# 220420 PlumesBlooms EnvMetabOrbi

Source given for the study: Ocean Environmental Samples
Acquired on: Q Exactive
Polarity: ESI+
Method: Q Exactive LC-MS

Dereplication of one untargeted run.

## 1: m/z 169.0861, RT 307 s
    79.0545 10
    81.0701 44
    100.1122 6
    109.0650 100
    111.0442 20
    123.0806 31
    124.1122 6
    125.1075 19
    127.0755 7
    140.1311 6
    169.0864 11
Ion formula C9H13O3+; adduct and structure open.
Annotated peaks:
79.0545 = C6H7+ loss of C3H6O3
81.0701 = C6H9+ loss of C3H4O3
109.0650 = C7H9O+ loss of C2H4O2
111.0442 = C6H7O2+ loss of C3H6O
127.0755 = C7H11O2+ loss of C2H2O
169.0864 = C9H13O3+ (precursor)

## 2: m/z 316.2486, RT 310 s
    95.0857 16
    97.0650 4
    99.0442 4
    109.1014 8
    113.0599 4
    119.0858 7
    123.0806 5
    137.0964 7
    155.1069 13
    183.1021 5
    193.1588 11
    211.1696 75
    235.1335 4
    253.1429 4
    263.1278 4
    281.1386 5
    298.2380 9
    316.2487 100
Ion formula C17H34NO4+; adduct and structure open.
Annotated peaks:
95.0857 = C7H11+
97.0650 = C6H9O+
99.0442 = C5H7O2+
109.1014 = C8H13+
113.0599 = C6H9O2+
119.0858 = C9H11+
137.0964 = C9H13O+
155.1069 = C9H15O2+
211.1696 = C13H23O2+
298.2380 = C17H32NO3+ loss of H2O
316.2487 = C17H34NO4+ (precursor)

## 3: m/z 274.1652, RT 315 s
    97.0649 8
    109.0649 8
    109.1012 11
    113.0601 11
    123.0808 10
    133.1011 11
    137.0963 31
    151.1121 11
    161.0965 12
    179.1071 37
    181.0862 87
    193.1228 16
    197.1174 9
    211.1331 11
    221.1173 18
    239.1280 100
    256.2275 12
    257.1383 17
Ion formula C13H24NO5+; adduct and structure open.
Annotated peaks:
97.0649 = C6H9O+
109.0649 = C7H9O+
109.1012 = C8H13+
113.0601 = C6H9O2+
133.1011 = C10H13+
137.0963 = C9H13O+
151.1121 = C10H15O+
161.0965 = C11H13O+
179.1071 = C11H15O2+ loss of C2H9NO3
181.0862 = C10H13O3+ loss of C3H11NO2
193.1228 = C12H17O2+ loss of CH7NO3
197.1174 = C11H17O3+ loss of C2H7NO2
211.1331 = C12H19O3+ loss of CH5NO2
221.1173 = C13H17O3+ loss of 2 H2O + NH3
239.1280 = C13H19O4+ loss of H2O + NH3
257.1383 = C13H21O5+ loss of NH3

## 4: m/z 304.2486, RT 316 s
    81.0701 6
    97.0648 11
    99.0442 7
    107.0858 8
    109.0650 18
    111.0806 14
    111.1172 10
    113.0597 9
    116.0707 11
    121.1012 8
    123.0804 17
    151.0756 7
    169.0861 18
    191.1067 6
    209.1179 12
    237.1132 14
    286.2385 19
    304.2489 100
Ion formula probably C16H34NO4+.
Annotated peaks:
81.0701 = C6H9+
97.0648 = C6H9O+
99.0442 = C5H7O2+
107.0858 = C8H11+
109.0650 = C7H9O+
111.0806 = C7H11O+
111.1172 = C8H15+
113.0597 = C6H9O2+
116.0707 = C5H10NO2+
121.1012 = C9H13+
151.0756 = C9H11O2+
286.2385 = C16H32NO3+ loss of H2O
304.2489 = C16H34NO4+ (precursor)

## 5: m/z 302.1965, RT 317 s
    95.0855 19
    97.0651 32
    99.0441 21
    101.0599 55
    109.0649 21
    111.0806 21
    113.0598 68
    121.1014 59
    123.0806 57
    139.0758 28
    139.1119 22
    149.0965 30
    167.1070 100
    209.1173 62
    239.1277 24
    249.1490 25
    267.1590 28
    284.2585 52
C15H28NO5+; most likely C15H24O5 as [M+NH4]+. No structure assigned.
Annotated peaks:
95.0855 = C7H11+
97.0651 = C6H9O+
99.0441 = C5H7O2+
101.0599 = C5H9O2+
109.0649 = C7H9O+
111.0806 = C7H11O+
113.0598 = C6H9O2+
121.1014 = C9H13+
139.0758 = C8H11O2+
139.1119 = C9H15O+
149.0965 = C10H13O+
167.1070 = C10H15O2+
209.1173 = C12H17O3+ loss of C3H11NO2
239.1277 = C13H19O4+ loss of C2H9NO
249.1490 = C15H21O3+ loss of 2 H2O + NH3
267.1590 = C15H23O4+ loss of H2O + NH3

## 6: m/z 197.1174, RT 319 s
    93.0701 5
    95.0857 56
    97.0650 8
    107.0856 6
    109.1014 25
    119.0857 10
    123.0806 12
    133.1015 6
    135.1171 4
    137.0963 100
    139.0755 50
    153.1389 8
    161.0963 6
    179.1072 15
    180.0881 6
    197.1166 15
Ion formula C11H17O3+; adduct and structure open.
Annotated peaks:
93.0701 = C7H9+
95.0857 = C7H11+
97.0650 = C6H9O+
107.0856 = C8H11+ loss of C3H6O3
109.1014 = C8H13+ loss of C3H4O3
119.0857 = C9H11+ loss of C2H6O3
133.1015 = C10H13+ loss of CH2O2 + H2O
135.1171 = C10H15+ loss of CH2O3
137.0963 = C9H13O+ loss of C2H4O2
139.0755 = C8H11O2+ loss of C3H6O
161.0963 = C11H13O+ loss of 2 H2O
179.1072 = C11H15O2+ loss of H2O
197.1166 = C11H17O3+ (precursor)

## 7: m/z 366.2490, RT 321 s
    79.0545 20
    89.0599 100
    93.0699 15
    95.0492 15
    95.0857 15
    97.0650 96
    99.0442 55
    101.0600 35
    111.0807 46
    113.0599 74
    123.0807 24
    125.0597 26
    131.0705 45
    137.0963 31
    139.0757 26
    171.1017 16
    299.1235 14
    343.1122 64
C17H36NO7+; most likely C17H32O7 as [M+NH4]+. No structure assigned.
Annotated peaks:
79.0545 = C6H7+
89.0599 = C4H9O2+
93.0699 = C7H9+
95.0492 = C6H7O+
95.0857 = C7H11+
97.0650 = C6H9O+
99.0442 = C5H7O2+
101.0600 = C5H9O2+
111.0807 = C7H11O+
113.0599 = C6H9O2+
125.0597 = C7H9O2+
131.0705 = C6H11O3+
137.0963 = C9H13O+
139.0757 = C8H11O2+
171.1017 = C9H15O3+

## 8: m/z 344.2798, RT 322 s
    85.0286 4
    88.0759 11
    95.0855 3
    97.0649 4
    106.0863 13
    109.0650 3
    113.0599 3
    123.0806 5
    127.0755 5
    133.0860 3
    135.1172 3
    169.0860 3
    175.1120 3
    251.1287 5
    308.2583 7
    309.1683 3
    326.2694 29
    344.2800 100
Ion formula C19H38NO4+; adduct and structure open.
Annotated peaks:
85.0286 = C4H5O2+
88.0759 = C4H10NO+
95.0855 = C7H11+
97.0649 = C6H9O+
106.0863 = C4H12NO2+
109.0650 = C7H9O+
113.0599 = C6H9O2+
127.0755 = C7H11O2+
135.1172 = C10H15+
169.0860 = C9H13O3+
175.1120 = C12H15O+
308.2583 = C19H34NO2+ loss of 2 H2O
326.2694 = C19H36NO3+ loss of H2O
344.2800 = C19H38NO4+ (precursor)

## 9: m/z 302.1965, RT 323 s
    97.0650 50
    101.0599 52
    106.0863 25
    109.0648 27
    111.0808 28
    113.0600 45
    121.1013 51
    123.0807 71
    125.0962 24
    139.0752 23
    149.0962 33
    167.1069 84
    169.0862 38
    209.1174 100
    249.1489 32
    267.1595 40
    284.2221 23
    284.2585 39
Ion formula C15H28NO5+; adduct and structure open.
Annotated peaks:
97.0650 = C6H9O+
101.0599 = C5H9O2+
109.0648 = C7H9O+
111.0808 = C7H11O+
113.0600 = C6H9O2+
121.1013 = C9H13+
125.0962 = C8H13O+
139.0752 = C8H11O2+
149.0962 = C10H13O+
167.1069 = C10H15O2+
169.0862 = C9H13O3+
209.1174 = C12H17O3+ loss of C3H11NO2
249.1489 = C15H21O3+ loss of 2 H2O + NH3
267.1595 = C15H23O4+ loss of H2O + NH3

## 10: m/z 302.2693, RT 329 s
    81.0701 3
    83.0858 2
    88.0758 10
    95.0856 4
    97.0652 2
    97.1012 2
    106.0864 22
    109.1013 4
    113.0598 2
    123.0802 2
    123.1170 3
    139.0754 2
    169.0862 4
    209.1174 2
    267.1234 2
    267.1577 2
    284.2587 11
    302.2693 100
Ion formula C17H36NO3+; adduct and structure open.
Annotated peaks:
81.0701 = C6H9+
83.0858 = C6H11+
88.0758 = C4H10NO+
95.0856 = C7H11+
97.0652 = C6H9O+
97.1012 = C7H13+
106.0864 = C4H12NO2+
109.1013 = C8H13+
113.0598 = C6H9O2+
123.1170 = C9H15+
139.0754 = C8H11O2+
284.2587 = C17H34NO2+ loss of H2O
302.2693 = C17H36NO3+ (precursor)

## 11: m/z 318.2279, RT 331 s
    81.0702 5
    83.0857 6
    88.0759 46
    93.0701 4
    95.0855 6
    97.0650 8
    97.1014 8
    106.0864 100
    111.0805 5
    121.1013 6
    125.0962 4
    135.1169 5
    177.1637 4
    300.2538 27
Ion formula C16H32NO5+; adduct and structure open.
Annotated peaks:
81.0702 = C6H9+
83.0857 = C6H11+
88.0759 = C4H10NO+
93.0701 = C7H9+
95.0855 = C7H11+
97.0650 = C6H9O+
97.1014 = C7H13+
106.0864 = C4H12NO2+
111.0805 = C7H11O+
121.1013 = C9H13+
125.0962 = C8H13O+
135.1169 = C10H15+
177.1637 = C13H21+

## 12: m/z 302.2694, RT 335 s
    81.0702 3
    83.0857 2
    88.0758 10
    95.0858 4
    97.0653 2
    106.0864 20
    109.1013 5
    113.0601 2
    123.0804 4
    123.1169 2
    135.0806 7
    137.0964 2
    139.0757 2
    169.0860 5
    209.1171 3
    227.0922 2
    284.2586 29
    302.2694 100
Ion formula C17H36NO3+; adduct and structure open.
Annotated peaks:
81.0702 = C6H9+
83.0857 = C6H11+
88.0758 = C4H10NO+
95.0858 = C7H11+
97.0653 = C6H9O+
106.0864 = C4H12NO2+
109.1013 = C8H13+
113.0601 = C6H9O2+
123.1169 = C9H15+
135.0806 = C9H11O+
137.0964 = C9H13O+
139.0757 = C8H11O2+
284.2586 = C17H34NO2+ loss of H2O
302.2694 = C17H36NO3+ (precursor)

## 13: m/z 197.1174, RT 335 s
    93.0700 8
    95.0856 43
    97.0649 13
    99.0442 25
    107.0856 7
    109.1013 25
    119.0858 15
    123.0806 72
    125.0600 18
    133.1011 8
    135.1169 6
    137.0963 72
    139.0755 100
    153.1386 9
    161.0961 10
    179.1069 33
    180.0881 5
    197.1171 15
Ion formula C11H17O3+; adduct and structure open.
Annotated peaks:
93.0700 = C7H9+
95.0856 = C7H11+
97.0649 = C6H9O+
99.0442 = C5H7O2+ loss of C6H10O
107.0856 = C8H11+ loss of C3H6O3
109.1013 = C8H13+ loss of C3H4O3
119.0858 = C9H11+ loss of C2H6O3
125.0600 = C7H9O2+ loss of C4H8O
133.1011 = C10H13+ loss of CH2O2 + H2O
135.1169 = C10H15+ loss of CH2O3
137.0963 = C9H13O+ loss of C2H4O2
139.0755 = C8H11O2+ loss of C3H6O
161.0961 = C11H13O+ loss of 2 H2O
179.1069 = C11H15O2+ loss of H2O
197.1171 = C11H17O3+ (precursor)

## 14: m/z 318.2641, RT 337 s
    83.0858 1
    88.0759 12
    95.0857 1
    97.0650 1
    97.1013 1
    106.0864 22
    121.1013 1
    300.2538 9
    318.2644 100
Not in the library, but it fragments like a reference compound (O=C(CCCCCCCCCO)N(CCO)CCO) offset by +42.0470 = +C3H6. Ion C17H36NO4+, neutral C17H35NO4. Reads as C3H6 more (longer chain). The formula is firmer than the structure.
Annotated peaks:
83.0858 = C6H11+
88.0759 = C4H10NO+
95.0857 = C7H11+
97.0650 = C6H9O+
97.1013 = C7H13+
106.0864 = C4H12NO2+
121.1013 = C9H13+
300.2538 = C17H34NO3+ loss of H2O
318.2644 = C17H36NO4+ (precursor)

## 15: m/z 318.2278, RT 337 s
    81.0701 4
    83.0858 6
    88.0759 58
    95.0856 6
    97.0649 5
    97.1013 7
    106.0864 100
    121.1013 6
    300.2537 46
Ion formula C16H32NO5+; adduct and structure open.
Annotated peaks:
81.0701 = C6H9+
83.0858 = C6H11+
88.0759 = C4H10NO+
95.0856 = C7H11+
97.0649 = C6H9O+
97.1013 = C7H13+
106.0864 = C4H12NO2+
121.1013 = C9H13+

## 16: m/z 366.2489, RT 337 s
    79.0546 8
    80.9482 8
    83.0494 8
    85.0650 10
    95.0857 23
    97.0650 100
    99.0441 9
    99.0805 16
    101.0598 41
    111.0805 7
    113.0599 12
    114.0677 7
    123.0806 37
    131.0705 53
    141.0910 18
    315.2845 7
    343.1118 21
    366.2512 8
C17H36NO7+; most likely C17H32O7 as [M+NH4]+. No structure assigned.
Annotated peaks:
79.0546 = C6H7+
83.0494 = C5H7O+
85.0650 = C5H9O+
95.0857 = C7H11+
97.0650 = C6H9O+
99.0441 = C5H7O2+
99.0805 = C6H11O+
101.0598 = C5H9O2+
111.0805 = C7H11O+
113.0599 = C6H9O2+
131.0705 = C6H11O3+
141.0910 = C8H13O2+
366.2512 = C17H36NO7+ (precursor)

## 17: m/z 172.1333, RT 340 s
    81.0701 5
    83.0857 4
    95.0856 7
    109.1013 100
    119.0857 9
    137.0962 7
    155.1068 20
C9H18NO2+; most likely C9H14O2 as [M+NH4]+. No structure assigned.
Annotated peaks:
81.0701 = C6H9+ loss of C3H9NO2
83.0857 = C6H11+ loss of C3H7NO2
95.0856 = C7H11+ loss of C2H7NO2
109.1013 = C8H13+ loss of CH5NO2
119.0857 = C9H11+ loss of 2 H2O + NH3
137.0962 = C9H13O+ loss of H2O + NH3
155.1068 = C9H15O2+ loss of NH3

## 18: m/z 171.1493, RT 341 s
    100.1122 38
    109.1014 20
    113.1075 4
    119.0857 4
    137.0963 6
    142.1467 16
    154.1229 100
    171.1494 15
C9H19N2O+; most likely C9H18N2O as [M+H]+. No structure assigned.
Structure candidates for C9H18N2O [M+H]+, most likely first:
2-[1-(aminomethyl)cyclohexyl]acetamide, NCC1(CC(N)=O)CCCCC1 (0.18)
7-(3-aminopropyl)azepan-2-one, NCCCC1CCCCC(=O)N1 (0.03)
something else (0.79)
Annotated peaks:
100.1122 = C6H14N+ loss of C3H5NO
109.1014 = C8H13+ loss of CH6N2O
113.1075 = C6H13N2+ loss of C3H6O
154.1229 = C9H16NO+ loss of NH3
171.1494 = C9H19N2O+ (precursor)

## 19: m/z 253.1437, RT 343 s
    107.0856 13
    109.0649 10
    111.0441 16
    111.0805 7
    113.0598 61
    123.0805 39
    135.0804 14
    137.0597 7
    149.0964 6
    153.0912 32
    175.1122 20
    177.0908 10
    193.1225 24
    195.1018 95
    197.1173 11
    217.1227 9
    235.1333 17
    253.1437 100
Ion formula C14H21O4+; adduct and structure open.
Annotated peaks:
107.0856 = C8H11+
109.0649 = C7H9O+
111.0441 = C6H7O2+
111.0805 = C7H11O+
113.0598 = C6H9O2+
135.0804 = C9H11O+
137.0597 = C8H9O2+
149.0964 = C10H13O+
153.0912 = C9H13O2+
175.1122 = C12H15O+ loss of C2H6O3
177.0908 = C11H13O2+ loss of C3H8O2
193.1225 = C12H17O2+ loss of C2H4O2
195.1018 = C11H15O3+ loss of C3H6O
197.1173 = C11H17O3+ loss of C3H4O
217.1227 = C14H17O2+ loss of 2 H2O
235.1333 = C14H19O3+ loss of H2O
253.1437 = C14H21O4+ (precursor)

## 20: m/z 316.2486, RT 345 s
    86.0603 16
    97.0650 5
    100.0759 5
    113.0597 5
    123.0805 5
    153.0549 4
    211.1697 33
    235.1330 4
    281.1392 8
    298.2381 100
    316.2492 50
Ion formula C17H34NO4+; adduct and structure open.
Annotated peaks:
86.0603 = C4H8NO+
97.0650 = C6H9O+
100.0759 = C5H10NO+
113.0597 = C6H9O2+
153.0549 = C8H9O3+
211.1697 = C13H23O2+
298.2381 = C17H32NO3+ loss of H2O
316.2492 = C17H34NO4+ (precursor)

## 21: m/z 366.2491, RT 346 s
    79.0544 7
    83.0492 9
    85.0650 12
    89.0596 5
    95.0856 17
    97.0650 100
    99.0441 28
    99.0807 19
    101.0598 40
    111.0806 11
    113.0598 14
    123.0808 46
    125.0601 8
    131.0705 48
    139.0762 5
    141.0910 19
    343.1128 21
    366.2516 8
C17H36NO7+; most likely C17H32O7 as [M+NH4]+. No structure assigned.
Annotated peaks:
79.0544 = C6H7+
83.0492 = C5H7O+
85.0650 = C5H9O+
89.0596 = C4H9O2+
95.0856 = C7H11+
97.0650 = C6H9O+
99.0441 = C5H7O2+
99.0807 = C6H11O+
101.0598 = C5H9O2+
111.0806 = C7H11O+
113.0598 = C6H9O2+
125.0601 = C7H9O2+
131.0705 = C6H11O3+
139.0762 = C8H11O2+
141.0910 = C8H13O2+
366.2516 = C17H36NO7+ (precursor)

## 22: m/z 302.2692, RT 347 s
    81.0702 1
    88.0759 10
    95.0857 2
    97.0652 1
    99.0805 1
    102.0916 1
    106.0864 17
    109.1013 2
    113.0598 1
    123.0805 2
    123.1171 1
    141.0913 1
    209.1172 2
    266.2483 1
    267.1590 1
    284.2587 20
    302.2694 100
Ion formula C17H36NO3+; adduct and structure open.
Annotated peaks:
81.0702 = C6H9+
88.0759 = C4H10NO+
95.0857 = C7H11+
97.0652 = C6H9O+
99.0805 = C6H11O+
102.0916 = C5H12NO+
106.0864 = C4H12NO2+
109.1013 = C8H13+
113.0598 = C6H9O2+
123.1171 = C9H15+
141.0913 = C8H13O2+
266.2483 = C17H32NO+ loss of 2 H2O
284.2587 = C17H34NO2+ loss of H2O
302.2694 = C17H36NO3+ (precursor)

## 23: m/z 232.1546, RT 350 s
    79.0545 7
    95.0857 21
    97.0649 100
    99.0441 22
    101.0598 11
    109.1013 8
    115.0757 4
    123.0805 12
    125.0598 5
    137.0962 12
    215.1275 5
Ion formula C11H22NO4+; adduct and structure open.
Annotated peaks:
79.0545 = C6H7+
95.0857 = C7H11+
97.0649 = C6H9O+
99.0441 = C5H7O2+
101.0598 = C5H9O2+
109.1013 = C8H13+
115.0757 = C6H11O2+
125.0598 = C7H9O2+
137.0962 = C9H13O+ loss of C2H9NO3
215.1275 = C11H19O4+ loss of NH3

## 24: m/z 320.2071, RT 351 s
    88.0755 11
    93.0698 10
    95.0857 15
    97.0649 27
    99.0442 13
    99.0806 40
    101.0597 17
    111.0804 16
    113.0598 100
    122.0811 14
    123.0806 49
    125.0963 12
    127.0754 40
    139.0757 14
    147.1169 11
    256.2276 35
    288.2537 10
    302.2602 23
C15H30NO6+; most likely C15H26O6 as [M+NH4]+. No structure assigned.
Structure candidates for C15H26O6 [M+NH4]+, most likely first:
CC1(C)OCC(C2OC(C)(C)OC2C2COC(C)(C)O2)O1 (0.21)
something else (0.79)
Annotated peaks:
93.0698 = C7H9+
95.0857 = C7H11+
97.0649 = C6H9O+
99.0442 = C5H7O2+
99.0806 = C6H11O+
101.0597 = C5H9O2+
111.0804 = C7H11O+
113.0598 = C6H9O2+
125.0963 = C8H13O+
127.0754 = C7H11O2+
139.0757 = C8H11O2+
147.1169 = C11H15+

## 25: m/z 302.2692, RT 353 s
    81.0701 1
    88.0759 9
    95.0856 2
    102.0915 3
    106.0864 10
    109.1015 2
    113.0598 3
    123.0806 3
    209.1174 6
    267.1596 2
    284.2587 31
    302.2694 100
Ion formula C17H36NO3+; adduct and structure open.
Annotated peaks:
81.0701 = C6H9+
88.0759 = C4H10NO+
95.0856 = C7H11+
102.0915 = C5H12NO+
106.0864 = C4H12NO2+
109.1015 = C8H13+
113.0598 = C6H9O2+
284.2587 = C17H34NO2+ loss of H2O
302.2694 = C17H36NO3+ (precursor)

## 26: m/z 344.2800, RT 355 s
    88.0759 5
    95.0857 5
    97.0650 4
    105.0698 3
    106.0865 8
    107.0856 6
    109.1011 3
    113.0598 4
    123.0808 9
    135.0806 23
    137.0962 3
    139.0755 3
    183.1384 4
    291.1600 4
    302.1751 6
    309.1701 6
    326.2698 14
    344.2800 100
Ion formula probably C19H38NO4+.
Annotated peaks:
88.0759 = C4H10NO+
95.0857 = C7H11+
97.0650 = C6H9O+
105.0698 = C8H9+
106.0865 = C4H12NO2+
107.0856 = C8H11+
109.1011 = C8H13+
113.0598 = C6H9O2+
135.0806 = C9H11O+
137.0962 = C9H13O+
139.0755 = C8H11O2+
183.1384 = C11H19O2+
326.2698 = C19H36NO3+ loss of H2O
344.2800 = C19H38NO4+ (precursor)

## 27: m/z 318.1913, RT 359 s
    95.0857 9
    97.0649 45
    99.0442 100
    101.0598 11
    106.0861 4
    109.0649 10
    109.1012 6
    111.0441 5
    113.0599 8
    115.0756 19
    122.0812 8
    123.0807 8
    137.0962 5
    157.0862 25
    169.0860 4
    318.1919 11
Ion formula C15H28NO6+; adduct and structure open.
Annotated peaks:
95.0857 = C7H11+
97.0649 = C6H9O+
99.0442 = C5H7O2+
101.0598 = C5H9O2+
109.0649 = C7H9O+
109.1012 = C8H13+
111.0441 = C6H7O2+
113.0599 = C6H9O2+
115.0756 = C6H11O2+
137.0962 = C9H13O+
157.0862 = C8H13O3+
169.0860 = C9H13O3+
318.1919 = C15H28NO6+ (precursor)

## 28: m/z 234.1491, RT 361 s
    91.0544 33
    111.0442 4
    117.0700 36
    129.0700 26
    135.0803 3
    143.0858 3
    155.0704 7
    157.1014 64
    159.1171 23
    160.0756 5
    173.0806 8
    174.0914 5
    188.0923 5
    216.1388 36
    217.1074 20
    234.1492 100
Ion formula C14H20NO2+; adduct and structure open.
Annotated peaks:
91.0544 = C7H7+
111.0442 = C6H7O2+
117.0700 = C9H9+
129.0700 = C10H9+
135.0803 = C9H11O+ loss of C5H9NO
143.0858 = C11H11+ loss of C3H9NO2
157.1014 = C12H13+ loss of C2H7NO2
159.1171 = C12H15+ loss of C2H5NO2
160.0756 = C10H10NO+ loss of C4H10O
174.0914 = C11H12NO+ loss of C3H8O
216.1388 = C14H18NO+ loss of H2O
234.1492 = C14H20NO2+ (precursor)

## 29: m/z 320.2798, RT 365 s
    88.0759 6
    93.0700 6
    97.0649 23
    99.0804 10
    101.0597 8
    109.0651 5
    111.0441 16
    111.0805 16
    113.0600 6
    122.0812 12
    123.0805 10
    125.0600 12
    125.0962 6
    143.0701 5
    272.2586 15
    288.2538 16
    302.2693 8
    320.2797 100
Ion formula probably C17H38NO4+.
Annotated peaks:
88.0759 = C4H10NO+
93.0700 = C7H9+
97.0649 = C6H9O+
99.0804 = C6H11O+
101.0597 = C5H9O2+
109.0651 = C7H9O+
111.0441 = C6H7O2+
111.0805 = C7H11O+
113.0600 = C6H9O2+
122.0812 = C4H12NO3+
125.0600 = C7H9O2+
125.0962 = C8H13O+
143.0701 = C7H11O3+
272.2586 = C16H34NO2+ loss of CH4O2
288.2538 = C16H34NO3+ loss of CH4O
302.2693 = C17H36NO3+ loss of H2O
320.2797 = C17H38NO4+ (precursor)
